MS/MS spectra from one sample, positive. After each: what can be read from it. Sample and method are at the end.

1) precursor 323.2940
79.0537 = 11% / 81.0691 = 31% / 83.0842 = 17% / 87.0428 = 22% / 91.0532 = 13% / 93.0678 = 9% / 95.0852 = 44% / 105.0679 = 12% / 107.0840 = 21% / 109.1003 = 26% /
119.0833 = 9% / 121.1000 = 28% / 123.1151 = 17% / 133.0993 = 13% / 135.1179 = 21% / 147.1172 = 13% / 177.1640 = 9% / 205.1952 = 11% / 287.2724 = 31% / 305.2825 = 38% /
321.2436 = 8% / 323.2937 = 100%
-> Composition C21H39O2+; not identified further. Confidence 0.99. tR 5.6 min.
Peak formulas, by exact mass: 79.0537 = C6H7+; 81.0691 = C6H9+; 83.0842 = C6H11+; 87.0428 = C4H7O2+; 91.0532 = C7H7+; 95.0852 = C7H11+; 109.1003 = C8H13+; 121.1000 = C9H13+; 177.1640 = C13H21+; 205.1952 = C15H25+; 287.2724 = C21H35+ (loss of 2 H2O); 305.2825 = C21H37O+ (loss of H2O); 323.2937 = C21H39O2+ (precursor)

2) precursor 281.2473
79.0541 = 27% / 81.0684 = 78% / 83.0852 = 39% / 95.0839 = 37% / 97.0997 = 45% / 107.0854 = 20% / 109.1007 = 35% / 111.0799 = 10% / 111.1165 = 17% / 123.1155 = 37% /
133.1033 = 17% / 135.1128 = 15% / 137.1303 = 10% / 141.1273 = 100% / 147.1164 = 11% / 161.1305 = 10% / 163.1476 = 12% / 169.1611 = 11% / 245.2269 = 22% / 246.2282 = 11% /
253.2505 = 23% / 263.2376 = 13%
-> Composition C18H33O2+; not identified further. Confidence 1.00. tR 5.6 min.
Peak formulas, by exact mass: 79.0541 = C6H7+; 83.0852 = C6H11+; 107.0854 = C8H11+; 109.1007 = C8H13+; 111.0799 = C7H11O+; 111.1165 = C8H15+; 123.1155 = C9H15+; 141.1273 = C9H17O+; 147.1164 = C11H15+; 163.1476 = C12H19+; 253.2505 = C17H33O+ (loss of CO)

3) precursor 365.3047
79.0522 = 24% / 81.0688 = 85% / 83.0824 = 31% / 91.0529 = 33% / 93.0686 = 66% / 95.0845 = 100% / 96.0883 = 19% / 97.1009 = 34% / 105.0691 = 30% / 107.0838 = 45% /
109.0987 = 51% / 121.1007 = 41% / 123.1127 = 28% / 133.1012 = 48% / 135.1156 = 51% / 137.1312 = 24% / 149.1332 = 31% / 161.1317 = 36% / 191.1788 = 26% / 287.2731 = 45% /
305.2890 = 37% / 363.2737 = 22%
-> Composition C23H41O3+; not identified further. Confidence 1.00. tR 6.3 min.
Peak formulas, by exact mass: 81.0688 = C6H9+; 91.0529 = C7H7+; 93.0686 = C7H9+; 95.0845 = C7H11+; 97.1009 = C7H13+; 105.0691 = C8H9+; 121.1007 = C9H13+; 133.1012 = C10H13+; 135.1156 = C10H15+; 137.1312 = C10H17+; 161.1317 = C12H17+; 191.1788 = C14H23+; 287.2731 = C21H35+ (loss of C2H6O3)

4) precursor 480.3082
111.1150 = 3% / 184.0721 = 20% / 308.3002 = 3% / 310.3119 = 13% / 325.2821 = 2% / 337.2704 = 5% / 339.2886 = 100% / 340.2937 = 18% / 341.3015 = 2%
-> Composition C23H47NO7P+; not identified further. Confidence 1.00. tR 11.6 min.
Peak formulas, by exact mass: 184.0721 = C5H15NO4P+; 337.2704 = C21H37O3+; 339.2886 = C21H39O3+

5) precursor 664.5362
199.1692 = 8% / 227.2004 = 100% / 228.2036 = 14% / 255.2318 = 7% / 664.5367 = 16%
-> C36H74NO9+; most likely C36H70O9 as [M+NH4]+. No structure assigned. Confidence 0.93. tR 8.4 min.
Chance of each structure for C36H70O9 [M+NH4]+: CCCCCCCCCCCC(=O)OCCOCCOCCOCCOCCOCCOC(=O)CCCCCCCCCCC (30%); not listed (70%)
Peak formulas, by exact mass: 199.1692 = C12H23O2+; 227.2004 = C14H27O2+; 255.2318 = C16H31O2+; 664.5367 = C36H74NO9+ (precursor)

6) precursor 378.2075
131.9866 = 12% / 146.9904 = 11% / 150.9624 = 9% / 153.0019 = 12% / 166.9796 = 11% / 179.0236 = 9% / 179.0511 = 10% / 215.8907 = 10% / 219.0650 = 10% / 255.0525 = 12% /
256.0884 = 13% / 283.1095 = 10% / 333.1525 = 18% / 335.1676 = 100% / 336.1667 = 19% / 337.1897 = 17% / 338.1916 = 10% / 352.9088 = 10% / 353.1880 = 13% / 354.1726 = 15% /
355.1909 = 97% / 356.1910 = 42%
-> No annotation. tR 10.5 min.

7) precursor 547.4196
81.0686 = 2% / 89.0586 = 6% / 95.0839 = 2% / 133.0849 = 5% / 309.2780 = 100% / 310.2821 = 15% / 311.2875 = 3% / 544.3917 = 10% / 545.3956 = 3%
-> C30H59O8+; most likely C30H58O8 as [M+H]+. No structure assigned. Confidence 0.98. tR 6.8 min.
Chance of each structure for C30H58O8 [M+H]+: CCCCCCCCC=CCCCCCCCC(=O)OCCOCCOCCOCCOCCOCCO (30%); not listed (70%)
Peak formulas, by exact mass: 309.2780 = C20H37O2+

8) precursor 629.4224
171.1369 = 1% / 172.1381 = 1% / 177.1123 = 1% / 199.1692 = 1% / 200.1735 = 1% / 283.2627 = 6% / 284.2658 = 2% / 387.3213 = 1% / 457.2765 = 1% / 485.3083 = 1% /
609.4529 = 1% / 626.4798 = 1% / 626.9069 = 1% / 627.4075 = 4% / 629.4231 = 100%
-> C32H62NaO10+; most likely C32H62O10 as [M+Na]+. No structure assigned. Confidence 0.96. tR 6.8 min.
Chance of each structure for C32H62O10 [M+Na]+: CCCCCCCCCC(=O)OCCOCCOCCOCCOCCOCCOCCOC(=O)CCCCCCC (49%); CCCCCCCCCC(=O)OCCOCCOCCOCCOCCOCCOCCOC(=O)C(CC)CCCC (21%); not listed (30%)
Peak formulas, by exact mass: 171.1369 = C10H19O2+; 177.1123 = C8H17O4+; 199.1692 = C12H23O2+; 283.2627 = C18H35O2+; 387.3213 = C24H44NaO2+; 457.2765 = C22H42NaO8+; 485.3083 = C24H46NaO8+; 629.4231 = C32H62NaO10+ (precursor)

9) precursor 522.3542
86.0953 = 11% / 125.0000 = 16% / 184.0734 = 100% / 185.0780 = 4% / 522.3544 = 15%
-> Composition C26H53NO7P+; not identified further. Likely class: Glycerophospholipids. Confidence 1.00. tR 11.7 min.
Peak formulas, by exact mass: 86.0953 = C5H12N+; 125.0000 = C2H6O4P+; 184.0734 = C5H15NO4P+; 522.3544 = C26H53NO7P+ (precursor)

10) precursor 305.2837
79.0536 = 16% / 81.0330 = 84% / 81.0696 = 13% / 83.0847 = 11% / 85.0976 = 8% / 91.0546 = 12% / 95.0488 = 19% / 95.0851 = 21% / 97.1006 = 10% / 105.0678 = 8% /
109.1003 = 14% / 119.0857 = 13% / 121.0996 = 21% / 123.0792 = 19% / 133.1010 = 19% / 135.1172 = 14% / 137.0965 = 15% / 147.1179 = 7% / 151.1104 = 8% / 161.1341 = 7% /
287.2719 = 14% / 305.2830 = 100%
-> Composition C21H37O+; not identified further. Confidence 0.96. tR 6.9 min.
Peak formulas, by exact mass: 79.0536 = C6H7+; 81.0330 = C5H5O+; 81.0696 = C6H9+; 83.0847 = C6H11+; 91.0546 = C7H7+; 95.0488 = C6H7O+; 95.0851 = C7H11+; 97.1006 = C7H13+; 109.1003 = C8H13+; 119.0857 = C9H11+; 123.0792 = C8H11O+; 133.1010 = C10H13+; 151.1104 = C10H15O+; 287.2719 = C21H35+ (loss of H2O); 305.2830 = C21H37O+ (precursor)

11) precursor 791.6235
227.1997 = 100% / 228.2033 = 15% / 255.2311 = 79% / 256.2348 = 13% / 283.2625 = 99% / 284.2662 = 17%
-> Composition C44H87O11+; not identified further. Another ion of the same compound would help confirm this. Confidence 0.90. tR 9.2 min.
Peak formulas, by exact mass: 227.1997 = C14H27O2+; 255.2311 = C16H31O2+; 283.2625 = C18H35O2+

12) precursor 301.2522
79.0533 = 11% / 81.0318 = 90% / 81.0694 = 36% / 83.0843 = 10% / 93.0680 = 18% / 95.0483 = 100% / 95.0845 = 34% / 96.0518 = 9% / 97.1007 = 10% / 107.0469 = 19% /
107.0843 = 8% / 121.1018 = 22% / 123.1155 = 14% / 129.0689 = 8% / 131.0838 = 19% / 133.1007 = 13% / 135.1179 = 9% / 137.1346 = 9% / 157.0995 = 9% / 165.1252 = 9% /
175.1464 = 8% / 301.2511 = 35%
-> Composition C21H33O+; not identified further. Confidence 0.99. tR 6.1 min.
Chance of each structure: 2-[(1E,8Z,11Z)-heptadeca-1,8,11-trienyl]furan, CCCCCC=CCC=CCCCCCC=Cc1ccco1 as [M+H]+ (44%); 1,4-Epoxy-16-hydroxyheneicos-1,3,12,14-tetraene, CCCCCC(O)C=CC=CCCCCCCCc1ccco1 as [M+H-H2O]+ (9%); not listed (47%)
Peak formulas, by exact mass: 79.0533 = C6H7+; 81.0694 = C6H9+; 83.0843 = C6H11+; 95.0483 = C6H7O+; 95.0845 = C7H11+; 97.1007 = C7H13+; 107.0843 = C8H11+; 123.1155 = C9H15+; 129.0689 = C10H9+; 133.1007 = C10H13+; 157.0995 = C12H13+; 175.1464 = C13H19+; 301.2511 = C21H33O+ (precursor)

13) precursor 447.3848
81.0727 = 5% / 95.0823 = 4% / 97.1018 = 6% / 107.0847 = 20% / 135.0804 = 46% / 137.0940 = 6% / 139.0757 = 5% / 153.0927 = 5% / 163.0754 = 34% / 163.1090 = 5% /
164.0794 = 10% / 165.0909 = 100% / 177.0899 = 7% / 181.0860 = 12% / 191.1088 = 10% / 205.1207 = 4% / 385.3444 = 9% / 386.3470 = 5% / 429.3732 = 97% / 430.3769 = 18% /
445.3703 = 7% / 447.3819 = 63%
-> Composition C29H51O3+; not identified further. Likely class: Prenol lipids. Confidence 1.00. tR 8.9 min.
Peak formulas, by exact mass: 107.0847 = C8H11+; 135.0804 = C9H11O+; 139.0757 = C8H11O2+; 163.0754 = C10H11O2+; 165.0909 = C10H13O2+; 177.0899 = C11H13O2+; 181.0860 = C10H13O3+; 205.1207 = C13H17O2+; 385.3444 = C27H45O+ (loss of C2H6O2); 429.3732 = C29H49O2+ (loss of H2O); 447.3819 = C29H51O3+ (precursor)

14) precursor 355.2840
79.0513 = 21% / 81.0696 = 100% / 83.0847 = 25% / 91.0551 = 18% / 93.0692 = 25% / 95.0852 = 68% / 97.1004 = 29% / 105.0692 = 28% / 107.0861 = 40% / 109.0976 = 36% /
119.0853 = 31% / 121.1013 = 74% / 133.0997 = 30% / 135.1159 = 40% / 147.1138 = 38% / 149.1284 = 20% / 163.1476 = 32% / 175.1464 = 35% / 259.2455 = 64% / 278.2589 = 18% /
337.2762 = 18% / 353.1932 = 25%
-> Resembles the [M+H]+ spectrum of FA 20:2 (m/z 309.2788); the precursor differs by +CH2O2. So [M+H]+ of C21H38O4. The formula is firmer than the structure. tR 5.7 min.
Peak formulas, by exact mass: 81.0696 = C6H9+; 83.0847 = C6H11+; 93.0692 = C7H9+; 95.0852 = C7H11+; 97.1004 = C7H13+; 105.0692 = C8H9+; 119.0853 = C9H11+; 121.1013 = C9H13+; 133.0997 = C10H13+; 135.1159 = C10H15+; 163.1476 = C12H19+; 175.1464 = C13H19+

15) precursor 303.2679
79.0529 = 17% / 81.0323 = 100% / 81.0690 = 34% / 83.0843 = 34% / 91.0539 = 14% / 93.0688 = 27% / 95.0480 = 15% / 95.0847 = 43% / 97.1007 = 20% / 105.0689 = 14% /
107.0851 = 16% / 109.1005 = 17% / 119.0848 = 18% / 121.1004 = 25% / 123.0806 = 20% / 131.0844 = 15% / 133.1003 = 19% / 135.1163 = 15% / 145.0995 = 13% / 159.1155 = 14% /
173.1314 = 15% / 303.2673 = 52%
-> Composition C21H35O+; not identified further. Confidence 1.00. tR 6.3 min.
Peak formulas, by exact mass: 81.0323 = C5H5O+; 81.0690 = C6H9+; 83.0843 = C6H11+; 91.0539 = C7H7+; 93.0688 = C7H9+; 95.0480 = C6H7O+; 95.0847 = C7H11+; 97.1007 = C7H13+; 105.0689 = C8H9+; 107.0851 = C8H11+; 109.1005 = C8H13+; 119.0848 = C9H11+; 121.1004 = C9H13+; 123.0806 = C8H11O+; 131.0844 = C10H11+; 133.1003 = C10H13+; 135.1163 = C10H15+; 159.1155 = C12H15+; 173.1314 = C13H17+; 303.2673 = C21H35O+ (precursor)

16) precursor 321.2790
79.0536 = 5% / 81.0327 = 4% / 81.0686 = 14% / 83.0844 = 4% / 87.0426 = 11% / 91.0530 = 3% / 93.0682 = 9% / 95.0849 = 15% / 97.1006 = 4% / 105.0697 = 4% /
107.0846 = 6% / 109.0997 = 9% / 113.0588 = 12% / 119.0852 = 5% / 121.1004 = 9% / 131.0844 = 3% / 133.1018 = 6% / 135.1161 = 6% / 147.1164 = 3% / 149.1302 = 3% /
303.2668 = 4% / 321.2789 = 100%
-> Composition C21H37O2+; not identified further. Confidence 1.00. tR 5.7 min.
Peak formulas, by exact mass: 79.0536 = C6H7+; 81.0327 = C5H5O+; 81.0686 = C6H9+; 83.0844 = C6H11+; 91.0530 = C7H7+; 95.0849 = C7H11+; 97.1006 = C7H13+; 105.0697 = C8H9+; 107.0846 = C8H11+; 113.0588 = C6H9O2+; 119.0852 = C9H11+; 121.1004 = C9H13+; 131.0844 = C10H11+; 135.1161 = C10H15+; 147.1164 = C11H15+; 303.2668 = C21H35O+ (loss of H2O); 321.2789 = C21H37O2+ (precursor)

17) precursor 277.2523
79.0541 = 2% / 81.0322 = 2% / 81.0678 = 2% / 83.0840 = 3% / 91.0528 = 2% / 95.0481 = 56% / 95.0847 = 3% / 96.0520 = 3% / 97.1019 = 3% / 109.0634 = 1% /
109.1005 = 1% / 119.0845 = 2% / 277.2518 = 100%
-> Composition C19H33O+; not identified further. Confidence 0.99. tR 6.4 min.
Chance of each structure for C19H32O [M+H]+: 2-pentadec-14-enylfuran, C=CCCCCCCCCCCCCCc1ccco1 (11%); not listed (89%)
Peak formulas, by exact mass: 95.0481 = C6H7O+; 95.0847 = C7H11+; 277.2518 = C19H33O+ (precursor)

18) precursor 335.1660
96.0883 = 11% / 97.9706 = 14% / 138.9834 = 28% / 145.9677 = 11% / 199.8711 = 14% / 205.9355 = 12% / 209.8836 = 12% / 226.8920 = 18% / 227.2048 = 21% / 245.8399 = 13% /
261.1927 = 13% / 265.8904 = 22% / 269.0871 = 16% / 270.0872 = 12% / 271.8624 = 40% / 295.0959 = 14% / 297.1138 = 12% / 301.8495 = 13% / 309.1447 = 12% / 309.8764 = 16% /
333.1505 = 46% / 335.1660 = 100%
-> No annotation. tR 10.8 min.

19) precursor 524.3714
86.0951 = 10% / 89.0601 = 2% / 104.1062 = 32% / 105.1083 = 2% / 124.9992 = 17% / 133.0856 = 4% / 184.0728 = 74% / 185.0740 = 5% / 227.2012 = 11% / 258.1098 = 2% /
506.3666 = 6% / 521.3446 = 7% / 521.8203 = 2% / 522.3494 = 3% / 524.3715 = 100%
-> LPC 18:0, C26H54NO7P, [M+H]+; lysophosphatidylcholine by its class-specific fragments. tR 5.7 min.
Peak formulas, by exact mass: 86.0951 = C5H12N+; 104.1062 = C5H14NO+; 124.9992 = C2H6O4P+; 184.0728 = C5H15NO4P+; 524.3715 = C26H55NO7P+ (precursor)

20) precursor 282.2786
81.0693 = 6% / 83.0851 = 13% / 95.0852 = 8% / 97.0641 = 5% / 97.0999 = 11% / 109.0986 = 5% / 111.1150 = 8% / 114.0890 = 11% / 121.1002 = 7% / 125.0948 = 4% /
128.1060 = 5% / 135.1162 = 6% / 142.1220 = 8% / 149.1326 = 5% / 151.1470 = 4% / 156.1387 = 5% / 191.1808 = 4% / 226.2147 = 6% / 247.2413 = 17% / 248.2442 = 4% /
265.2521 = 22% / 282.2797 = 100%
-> Composition C18H36NO+; not identified further. Confidence 0.99. tR 6.2 min.
Peak formulas, by exact mass: 81.0693 = C6H9+; 83.0851 = C6H11+; 95.0852 = C7H11+; 97.0641 = C6H9O+; 97.0999 = C7H13+; 121.1002 = C9H13+; 125.0948 = C8H13O+; 128.1060 = C7H14NO+; 135.1162 = C10H15+; 142.1220 = C8H16NO+; 149.1326 = C11H17+; 151.1470 = C11H19+; 226.2147 = C14H28NO+ (loss of C4H8); 247.2413 = C18H31+ (loss of H2O + NH3); 265.2521 = C18H33O+ (loss of NH3); 282.2797 = C18H36NO+ (precursor)

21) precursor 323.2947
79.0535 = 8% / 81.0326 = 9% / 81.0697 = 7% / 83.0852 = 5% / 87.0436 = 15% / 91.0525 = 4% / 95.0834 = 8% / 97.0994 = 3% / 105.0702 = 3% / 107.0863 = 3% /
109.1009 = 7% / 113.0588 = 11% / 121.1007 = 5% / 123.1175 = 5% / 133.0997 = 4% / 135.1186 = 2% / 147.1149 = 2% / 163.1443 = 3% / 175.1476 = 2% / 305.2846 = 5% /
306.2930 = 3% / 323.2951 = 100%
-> Composition C21H39O2+; not identified further. Confidence 0.99. tR 6.3 min.
Peak formulas, by exact mass: 79.0535 = C6H7+; 81.0326 = C5H5O+; 81.0697 = C6H9+; 83.0852 = C6H11+; 87.0436 = C4H7O2+; 105.0702 = C8H9+; 109.1009 = C8H13+; 113.0588 = C6H9O2+; 121.1007 = C9H13+; 133.0997 = C10H13+; 175.1476 = C13H19+; 323.2951 = C21H39O2+ (precursor)

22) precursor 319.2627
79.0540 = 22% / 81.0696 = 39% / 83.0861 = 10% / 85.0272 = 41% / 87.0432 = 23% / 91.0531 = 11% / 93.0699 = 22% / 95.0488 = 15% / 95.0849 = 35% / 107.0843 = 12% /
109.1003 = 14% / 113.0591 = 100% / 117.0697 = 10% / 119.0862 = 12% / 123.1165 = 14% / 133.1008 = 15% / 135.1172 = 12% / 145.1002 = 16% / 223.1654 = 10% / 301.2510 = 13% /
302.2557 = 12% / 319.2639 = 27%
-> Composition C21H35O2+; not identified further. Confidence 1.00. tR 6.1 min.
Peak formulas, by exact mass: 79.0540 = C6H7+; 81.0696 = C6H9+; 83.0861 = C6H11+; 85.0272 = C4H5O2+; 87.0432 = C4H7O2+; 91.0531 = C7H7+; 93.0699 = C7H9+; 95.0488 = C6H7O+; 95.0849 = C7H11+; 107.0843 = C8H11+; 109.1003 = C8H13+; 113.0591 = C6H9O2+; 117.0697 = C9H9+; 123.1165 = C9H15+; 133.1008 = C10H13+; 145.1002 = C11H13+; 301.2510 = C21H33O+ (loss of H2O); 319.2639 = C21H35O2+ (precursor)

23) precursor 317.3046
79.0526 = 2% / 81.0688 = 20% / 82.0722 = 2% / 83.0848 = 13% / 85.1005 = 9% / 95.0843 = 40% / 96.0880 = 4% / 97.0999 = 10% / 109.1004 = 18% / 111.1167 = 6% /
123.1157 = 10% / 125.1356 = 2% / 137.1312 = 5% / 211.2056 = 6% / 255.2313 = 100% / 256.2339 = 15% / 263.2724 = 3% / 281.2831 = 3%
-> C19H41O3+; most likely C19H40O3 as [M+H]+. No structure assigned. Likely class: Fatty Acyls. Confidence 0.95. tR 6.0 min.
Peak formulas, by exact mass: 81.0688 = C6H9+; 83.0848 = C6H11+; 85.1005 = C6H13+; 95.0843 = C7H11+; 97.0999 = C7H13+; 109.1004 = C8H13+; 111.1167 = C8H15+; 123.1157 = C9H15+; 137.1312 = C10H17+; 255.2313 = C16H31O2+ (loss of C3H10O)

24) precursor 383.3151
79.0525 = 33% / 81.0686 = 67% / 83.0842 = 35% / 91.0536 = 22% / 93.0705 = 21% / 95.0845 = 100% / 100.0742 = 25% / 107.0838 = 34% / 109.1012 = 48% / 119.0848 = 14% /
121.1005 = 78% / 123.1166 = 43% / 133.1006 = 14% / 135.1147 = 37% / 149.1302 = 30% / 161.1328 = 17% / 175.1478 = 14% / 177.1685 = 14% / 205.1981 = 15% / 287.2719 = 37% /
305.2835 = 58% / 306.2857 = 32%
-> C23H43O4+; most likely C23H42O4 as [M+H]+. No structure assigned. Confidence 0.92. tR 6.1 min.
Chance of each structure for C23H42O4 [M+H]+: 2,4-dihydroxyhenicosa-12,15-dienyl acetate, CCCCCC=CCC=CCCCCCCCC(O)CC(O)COC(C)=O (37%); not listed (63%)
Peak formulas, by exact mass: 81.0686 = C6H9+; 83.0842 = C6H11+; 91.0536 = C7H7+; 95.0845 = C7H11+; 109.1012 = C8H13+; 119.0848 = C9H11+; 121.1005 = C9H13+; 123.1166 = C9H15+; 133.1006 = C10H13+; 175.1478 = C13H19+; 287.2719 = C21H35+ (loss of C2H8O4); 305.2835 = C21H37O+ (loss of C2H6O3)

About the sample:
Organism: Homo sapiens
Acquired on: maXis
Study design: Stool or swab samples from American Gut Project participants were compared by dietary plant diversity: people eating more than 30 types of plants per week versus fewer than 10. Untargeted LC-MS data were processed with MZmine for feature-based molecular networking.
Sample: method: maXis QTOF LC-MS
Dataset: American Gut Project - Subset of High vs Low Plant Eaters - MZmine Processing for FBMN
